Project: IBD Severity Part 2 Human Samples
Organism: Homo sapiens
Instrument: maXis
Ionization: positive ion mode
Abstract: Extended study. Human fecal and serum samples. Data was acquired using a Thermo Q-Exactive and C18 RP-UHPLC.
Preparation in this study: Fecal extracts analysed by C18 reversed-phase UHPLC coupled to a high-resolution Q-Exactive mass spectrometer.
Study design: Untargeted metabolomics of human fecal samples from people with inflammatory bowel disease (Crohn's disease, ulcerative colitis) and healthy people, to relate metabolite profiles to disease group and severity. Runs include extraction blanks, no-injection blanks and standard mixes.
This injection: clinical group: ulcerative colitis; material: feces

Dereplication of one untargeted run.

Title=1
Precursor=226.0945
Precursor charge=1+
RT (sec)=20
> 135.0291 100 (C5H3N4O+ (loss of C3H9NO2))
> 152.0556 71 (C5H6N5O+ protonated guanine)
> 110.0339 34 (C4H4N3O+)
> 153.0399 28 (C5H5N4O2+ (loss of C3H7NO))
> 136.0316 6
> 107.0341 4 (C4H3N4+)
> 134.0452 4 (C5H4N5+ (loss of C3H8O3))
> 109.0499 3 (C4H5N4+)
> 128.0444 3 (C4H6N3O2+ (loss of C4H6N2O))
-> [M+H]+, C8H11N5O3, Nc1nc2c(ncn2COCCO)c(=O)[nH]1, Acyclovir [level 2]

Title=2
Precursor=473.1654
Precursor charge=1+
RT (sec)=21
> 248.0748 100
> 152.0553 27 (C5H6N5O+)
> 174.0370 16 (C5H5N5NaO+)
> 249.0762 11
> 359.0651 5
> 341.0544 5
> 226.0937 4
-> The ion is C16H22N10NaO6+.

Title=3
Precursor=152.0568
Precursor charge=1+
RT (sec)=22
> 135.0291 100 (C5H3N4O+ (loss of NH3))
> 110.0337 38 (C4H4N3O+ (loss of CH2N2))
> 80.0234 25 (C3H2N3+ (loss of C2H4N2O))
> 107.0346 12 (C4H3N4+ (loss of CH3NO))
> 82.0392 9 (C3H4N3+ (loss of C2H2N2O))
> 93.0074 8 (C4HN2O+ (loss of CH5N3))
> 136.0317 8
> 152.0559 4 (C5H6N5O+ precursor)
> 128.0448 4
-> Tentative: guanine (C5H5N5O, [M+H]+), c1(O)nc(=N)[nH]c2[nH]cnc12, or a close isomer. Could also be Isoguanine (Nc1nc(=O)[nH]c2nc[nH]c12). Co-elutes with 1, which gives this ion as a fragment: possibly formed in the source.

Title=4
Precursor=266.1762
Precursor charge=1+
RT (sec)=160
> 121.0639 100 (C8H9O+)
> 171.0811 42
> 204.1388 23
> 159.0789 20
> 160.0838 16
> 213.1251 15 (C15H17O+ (loss of 2 H2O + NH3))
> 106.0625 15
> 91.0543 13 (C7H7+)
> 198.1031 9
> 176.1427 9 (C12H18N+ (loss of C3H6O3))
> 105.0700 8
> 130.9984 8
> 94.0623 8
> 147.0807 7
> 172.0834 7
> 93.0542 7 (C3H9O3+)
> 230.1553 7
> 110.9739 7
> 106.0390 6
> 154.0715 6
> 201.1265 6 (C14H17O+ (loss of CH7NO2))
> 122.0673 6
> 128.0622 5
> 130.0627 5
> 158.0723 5
> 118.0671 5
> 247.9982 5
> 101.0004 5
-> The ion is C15H24NO3+.

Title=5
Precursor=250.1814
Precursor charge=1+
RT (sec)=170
> 107.0483 100 (C7H7O+)
> 133.0634 63 (C9H9O+)
> 105.0684 21 (C8H9+)
> 145.0644 19
> 159.0789 18
> 91.0531 8 (C7H7+ benzyl/tropylium)
> 79.0539 8 (C6H7+)
> 121.0633 7 (C8H9O+)
> 131.0841 6 (C10H11+)
> 108.0507 6
> 134.0682 6
> 135.0665 6
> 115.0514 5
> 225.0914 5
> 141.0703 5
> 81.0689 5 (C6H9+)
> 131.0490 5 (C9H7O+)
> 103.0523 4
> 77.0374 4 (C6H5+ phenyl)
> 155.1160 4
> 120.0539 4
> 201.1253 3
> 106.0709 3
> 112.1102 3
> 144.0546 3
-> N,O-Didesvenlafaxine, C15H23NO2, [M+H]+, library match (level 2). SMILES C1(O)(C(CNC)c2ccc(O)cc2)CCCCC1

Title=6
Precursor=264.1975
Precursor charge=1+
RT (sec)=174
> 107.0480 100 (C7H7O+)
> 133.0636 44 (C9H9O+)
> 159.0781 14
> 145.0638 12 (C10H9O+)
> 81.0690 11 (C6H9+)
> 105.0684 8 (C8H9+)
> 108.0527 8
> 58.0638 7 (C3H8N+)
> 79.0523 7
> 147.0797 4
> 91.0531 4
> 131.0464 4
> 149.0848 3
> 163.0970 3
-> The ion is C16H26NO2+. Likely class: Organooxygen compounds.

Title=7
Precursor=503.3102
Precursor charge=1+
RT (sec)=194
> 89.0589 100 (C4H9O2+ (*CCOCCO))
> 133.0842 52 (C6H13O3+ (*CCOCCOCCO))
> 177.1108 12
> 134.0879 10
> 131.0672 7
> 87.0426 6 (C4H7O2+)
> 86.0960 5
> 175.0980 4
> 206.1168 4
> 260.1095 4
> 500.3107 3
> 143.1185 3
> 351.2102 3
-> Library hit: undecaethylene glycol; C22H46O12; [M+H]+; OCCOCCOCCOCCOCCOCCOCCOCCOCCOCCOCCO. Compound class: Organic oxygen compounds / Organooxygen compounds.

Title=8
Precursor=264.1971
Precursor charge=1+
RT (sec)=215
> 121.0635 100 (C8H9O+)
> 147.0801 30 (C10H11O+)
> 91.0538 15 (C7H7+ benzyl/tropylium)
> 173.0947 12
> 122.0681 9
> 158.0723 9
> 132.0574 9
> 159.0786 7
> 215.1419 7 (C15H19O+ (loss of CH7NO))
> 117.0653 6
> 149.0827 6
> 79.0535 5 (C6H7+)
> 164.1056 5 (C10H14NO+ (*C(CNC)c1ccc(OC)cc1))
> 135.0819 5
> 144.0571 5
> 103.0532 5
> 148.0747 4 (C9H10NO+)
> 93.0676 4
> 143.0849 4
> 174.0985 4
> 161.0914 4
> 128.0594 3
> 131.0493 3
> 119.0507 3
> 141.0675 3
-> [M+H]+ of N-Desmethylvenlafaxine (C16H25NO2); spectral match. CNCC(c1ccc(OC)cc1)C1(O)CCCCC1

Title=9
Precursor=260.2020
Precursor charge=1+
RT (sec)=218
> 121.0634 100 (C8H9O+)
> 147.0790 39 (C10H11O+)
> 91.0531 34 (C7H7+)
> 132.0558 14 (C9H8O+•)
> 159.0793 12 (C11H11O+)
> 162.0917 11
> 173.0957 11
> 158.0715 8
> 122.0670 8
> 135.0796 7 (C9H11O+)
> 115.0534 7 (C9H7+)
> 117.0668 5
> 79.0525 5
> 144.0559 4
> 148.0807 4
> 163.0982 4
> 107.0476 4 (C7H7O+)
> 77.0380 4
> 81.0682 4
> 177.1131 4
> 105.0699 4
> 129.0688 4
> 128.0602 3
> 106.0405 3
> 178.1207 3
-> The ion is C17H26NO+. Likely class: Phenol ethers.

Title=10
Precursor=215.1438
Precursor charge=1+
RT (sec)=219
> 91.0531 100 (C7H7+)
> 121.0635 57 (C8H9O+ (loss of C7H10))
> 147.0795 47 (C10H11O+ (loss of C5H8))
> 115.0538 33 (C9H7+)
> 132.0571 31
> 144.0559 30 (C10H8O+•)
> 158.0719 27 (C11H10O+•)
> 159.0783 25 (C11H11O+ (loss of C4H8))
> 128.0614 22 (C10H8+•)
> 79.0531 16 (C6H7+)
> 131.0478 16 (C9H7O+ (loss of C6H12))
> 117.0672 16
> 173.0938 14 (C12H13O+ (loss of C3H6))
> 135.0805 11
> 116.0598 11
> 141.0667 9
> 145.0613 9
> 146.0693 9
> 104.0581 9
> 127.0522 9
> 171.0781 9 (C12H11O+ (loss of C3H8))
> 92.0543 8
> 103.0558 7
> 105.0684 7 (C8H9+)
> 172.0867 6
> 107.0486 6 (C7H7O+)
> 143.0841 5 (C11H11+ (loss of C4H8O))
> 143.0444 5
-> The ion is C15H19O+.

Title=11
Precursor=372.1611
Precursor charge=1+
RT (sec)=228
> 176.0810 100 (C9H10N3O+ (*CCCn1nc2ccccn2c1=O))
> 148.0491 72 (C7H6N3O+ (*Cn1nc2ccccn2c1=O))
> 148.0859 24 (C8H10N3+)
> 177.0859 9
> 149.0538 6
> 273.1524 5
> 236.0382 5
> 78.0347 5
> 121.0771 5 (C6H14Cl+)
> 267.1269 4
> 96.0418 4
> 264.1675 4
> 133.0753 3 (C8H9N2+)
-> Neutral formula C19H22ClN5O ([M+H]+); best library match Trazodone, SMILES O=c1n(CCCN2CCN(c3cccc(Cl)c3)CC2)nc2ccccn12. Class: Diazinanes.

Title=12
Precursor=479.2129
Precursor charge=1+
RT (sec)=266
> 238.1219 100 (C16H16NO+)
> 268.1328 54 (C14H21ClN2O+•)
> 211.1108 19 (C15H15O+)
> 239.1256 17
> 224.0839 9
> 269.1365 9
> 210.0898 8 (C14H12NO+)
> 182.0957 8 (C13H12N+)
> 449.1991 5
> 167.0854 5
> 479.2095 5 (C28H32ClN2O3+ precursor)
> 432.1725 4
> 91.0533 4 (C7H7+)
> 250.1210 4
> 226.0803 4
> 212.1145 4
> 181.1011 3
> 117.0691 3
-> Likely formula C28H31ClN2O3 ([M+H]+, ion C28H32ClN2O3+). Likely class: Benzene and substituted derivatives.

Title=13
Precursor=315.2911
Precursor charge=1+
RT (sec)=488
> 121.0999 100 (C9H13+)
> 95.0838 89 (C7H11+)
> 93.0688 84 (C7H9+)
> 107.0845 79 (C8H11+)
> 97.1008 61 (C7H13+)
> 83.0838 52
> 79.0530 50 (C6H7+)
> 81.0694 50 (C6H9+)
> 97.0640 46 (C6H9O+)
> 109.1006 41 (C8H13+)
> 135.1141 40
> 149.1300 37
> 69.0693 34 (C5H9+)
> 111.1159 24 (C8H15+)
> 111.0795 19 (C7H11O+)
> 91.0534 16 (C7H7+)
> 105.0688 15 (C8H9+)
> 125.0970 12
> 67.0530 12 (C5H7+)
> 82.0739 12
> 122.1032 11
> 108.0888 10
> 247.2414 10
> 136.1188 9
> 177.1618 9
> 83.0459 9
> 165.1615 8 (C12H21+)
> 137.1291 8
-> Likely formula C19H38O3 ([M+H]+, ion C19H39O3+).
